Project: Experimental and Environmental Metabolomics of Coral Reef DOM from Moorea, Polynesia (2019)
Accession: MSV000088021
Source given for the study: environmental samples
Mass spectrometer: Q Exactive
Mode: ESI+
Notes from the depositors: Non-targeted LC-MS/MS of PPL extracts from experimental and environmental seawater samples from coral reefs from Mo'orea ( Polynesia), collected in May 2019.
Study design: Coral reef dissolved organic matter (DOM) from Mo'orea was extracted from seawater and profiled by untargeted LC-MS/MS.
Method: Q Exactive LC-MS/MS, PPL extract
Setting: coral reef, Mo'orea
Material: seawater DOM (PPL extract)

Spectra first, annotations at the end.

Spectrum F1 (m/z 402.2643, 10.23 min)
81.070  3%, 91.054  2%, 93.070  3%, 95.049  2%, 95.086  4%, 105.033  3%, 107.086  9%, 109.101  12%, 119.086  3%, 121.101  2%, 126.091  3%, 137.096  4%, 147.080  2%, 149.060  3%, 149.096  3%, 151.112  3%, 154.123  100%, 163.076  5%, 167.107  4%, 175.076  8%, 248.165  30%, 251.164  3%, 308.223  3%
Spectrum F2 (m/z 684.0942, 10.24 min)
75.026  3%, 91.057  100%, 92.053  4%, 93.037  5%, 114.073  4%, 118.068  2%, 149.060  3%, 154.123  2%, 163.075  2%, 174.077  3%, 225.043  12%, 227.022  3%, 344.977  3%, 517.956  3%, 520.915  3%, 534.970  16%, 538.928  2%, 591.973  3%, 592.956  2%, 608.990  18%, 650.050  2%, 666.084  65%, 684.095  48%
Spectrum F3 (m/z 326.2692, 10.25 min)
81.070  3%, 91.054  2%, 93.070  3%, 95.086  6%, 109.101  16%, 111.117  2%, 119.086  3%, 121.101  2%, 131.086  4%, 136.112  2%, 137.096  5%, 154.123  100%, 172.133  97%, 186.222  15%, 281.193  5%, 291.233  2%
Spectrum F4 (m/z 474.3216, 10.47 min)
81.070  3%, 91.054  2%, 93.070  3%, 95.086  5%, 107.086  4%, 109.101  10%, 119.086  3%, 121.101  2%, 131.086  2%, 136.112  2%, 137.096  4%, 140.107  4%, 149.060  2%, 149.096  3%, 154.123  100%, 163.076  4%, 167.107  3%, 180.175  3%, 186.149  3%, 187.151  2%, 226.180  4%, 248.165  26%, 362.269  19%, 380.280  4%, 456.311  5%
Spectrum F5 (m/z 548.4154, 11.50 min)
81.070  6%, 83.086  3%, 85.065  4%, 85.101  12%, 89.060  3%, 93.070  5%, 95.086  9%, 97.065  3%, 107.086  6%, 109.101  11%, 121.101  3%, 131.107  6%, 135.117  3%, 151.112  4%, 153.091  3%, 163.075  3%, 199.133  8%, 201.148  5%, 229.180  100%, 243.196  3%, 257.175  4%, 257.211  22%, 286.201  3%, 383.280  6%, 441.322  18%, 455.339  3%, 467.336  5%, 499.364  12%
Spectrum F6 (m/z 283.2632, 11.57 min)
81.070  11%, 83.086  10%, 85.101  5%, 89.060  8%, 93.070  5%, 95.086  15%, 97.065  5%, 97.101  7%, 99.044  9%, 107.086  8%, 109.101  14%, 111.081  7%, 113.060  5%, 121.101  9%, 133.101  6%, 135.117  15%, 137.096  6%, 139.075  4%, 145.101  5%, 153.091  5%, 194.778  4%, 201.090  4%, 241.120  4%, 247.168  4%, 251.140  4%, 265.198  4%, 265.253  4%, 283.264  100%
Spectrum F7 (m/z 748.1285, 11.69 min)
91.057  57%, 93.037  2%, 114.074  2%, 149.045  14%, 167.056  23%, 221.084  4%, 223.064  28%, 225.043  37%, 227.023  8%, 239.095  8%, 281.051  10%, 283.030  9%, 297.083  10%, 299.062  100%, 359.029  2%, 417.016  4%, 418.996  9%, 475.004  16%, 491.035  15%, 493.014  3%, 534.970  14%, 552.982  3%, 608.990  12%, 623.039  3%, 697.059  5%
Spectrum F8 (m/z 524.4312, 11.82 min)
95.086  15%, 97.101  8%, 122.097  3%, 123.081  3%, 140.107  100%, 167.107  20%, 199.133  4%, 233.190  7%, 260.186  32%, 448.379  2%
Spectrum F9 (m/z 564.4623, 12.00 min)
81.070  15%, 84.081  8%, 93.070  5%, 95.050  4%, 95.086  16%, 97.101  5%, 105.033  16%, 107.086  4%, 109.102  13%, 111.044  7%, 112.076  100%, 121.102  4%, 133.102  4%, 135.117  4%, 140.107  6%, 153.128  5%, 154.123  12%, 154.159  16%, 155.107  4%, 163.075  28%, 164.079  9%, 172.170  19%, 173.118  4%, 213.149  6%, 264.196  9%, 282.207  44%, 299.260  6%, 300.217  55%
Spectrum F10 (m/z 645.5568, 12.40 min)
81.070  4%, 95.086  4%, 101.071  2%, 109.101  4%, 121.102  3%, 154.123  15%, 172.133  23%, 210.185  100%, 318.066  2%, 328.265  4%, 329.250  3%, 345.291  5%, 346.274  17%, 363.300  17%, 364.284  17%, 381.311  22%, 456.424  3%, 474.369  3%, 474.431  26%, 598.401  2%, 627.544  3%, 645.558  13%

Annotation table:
F1 (402.2643): Best ion formula, uncertain: C24H36NO4+.
Annotated peaks: 248.165: C15H22NO2+; 175.076: C11H11O2+; 163.076: C10H11O2+; 154.123: C9H16NO+; 109.101: C8H13+; 107.086: C8H11+; 95.086: C7H11+
F2 (684.0942): Best formula C20H20F3N9O13S as [M+H]+; not identified further.
Annotated peaks: 684.095: precursor; 666.084: C20H19F3N9O12S+ (H2O lost); 93.037: C3H9OS+; 92.053: C3H10NS+; 91.057: C4H11S+
F3 (326.2692): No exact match. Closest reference: GABA-C10:0, CCCCCCCCCC(=O)NCCCC(=O)O ([M+H]+ 258.2064), shifted by +68.0626 (+C5H8). 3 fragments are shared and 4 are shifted. That gives C19H35NO3 ([M+H]+). The formula is firmer than the structure.
Annotated peaks: 172.133: C9H18NO2+; 154.123: C9H16NO+; 137.096: C9H13O+; 95.086: C7H11+; 81.070: C6H9+
F4 (474.3216): Best ion formula, uncertain: C28H44NO5+.
Annotated peaks: 456.311: C28H42NO4+ (H2O lost); 362.269: C22H36NO3+; 248.165: C15H22NO2+; 226.180: C13H24NO2+; 163.076: C10H11O2+; 154.123: C9H16NO+; 140.107: C8H14NO+; 137.096: C9H13O+; 109.101: C8H13+; 107.086: C8H11+; 95.086: C7H11+
F5 (548.4154): C29H58NO8+; most likely C29H54O8 as [M+NH4]+. No structure assigned.
Annotated peaks: 499.364: C28H51O7+ (CH7NO lost); 467.336: C27H47O6+ (C2H11NO2 lost); 257.211: C15H29O3+; 229.180: C13H25O3+; 201.148: C11H21O3+; 199.133: C11H19O3+; 131.107: C7H15O2+; 109.101: C8H13+; 107.086: C8H11+; 95.086: C7H11+; 93.070: C7H9+; 85.101: C6H13+; 85.065: C5H9O+; 81.070: C6H9+
F6 (283.2632): Ion formula C18H35O2+; adduct and structure open.
Annotated peaks: 283.264: precursor; 265.253: C18H33O+ (H2O lost); 137.096: C9H13O+; 135.117: C10H15+; 133.101: C10H13+; 121.101: C9H13+; 113.060: C6H9O2+; 111.081: C7H11O+; 109.101: C8H13+; 107.086: C8H11+; 99.044: C5H7O2+; 97.101: C7H13+; 97.065: C6H9O+; 95.086: C7H11+; 93.070: C7H9+; 85.101: C6H13+; 83.086: C6H11+; 81.070: C6H9+
F7 (748.1285): Not annotated.
F8 (524.4312): Ion formula C31H58NO5+; adduct and structure open.
Annotated peaks: 260.186: C13H26NO4+; 233.190: C16H25O+; 167.107: C10H15O2+; 140.107: C8H14NO+; 97.101: C7H13+; 95.086: C7H11+
F9 (564.4623): Ion formula C34H62NO5+; adduct and structure open.
Annotated peaks: 300.217: C16H30NO4+; 282.207: C16H28NO3+; 264.196: C16H26NO2+; 213.149: C12H21O3+; 172.170: C10H22NO+; 163.075: C10H11O2+; 155.107: C9H15O2+; 154.159: C10H20N+; 154.123: C9H16NO+; 153.128: C10H17O+; 140.107: C8H14NO+; 121.102: C9H13+; 112.076: C6H10NO+; 111.044: C6H7O2+; 109.102: C8H13+; 105.033: C7H5O+; 97.101: C7H13+; 95.086: C7H11+; 93.070: C7H9+; 84.081: C5H10N+; 81.070: C6H9+
F10 (645.5568): Best ion formula, uncertain: C40H73N2O4+.
Annotated peaks: 645.558: precursor; 474.431: C31H56NO2+; 381.311: C22H41N2O3+; 364.284: C22H38NO3+; 363.300: C22H39N2O2+; 346.274: C22H36NO2+; 210.185: C13H24NO+; 172.133: C9H18NO2+; 154.123: C9H16NO+
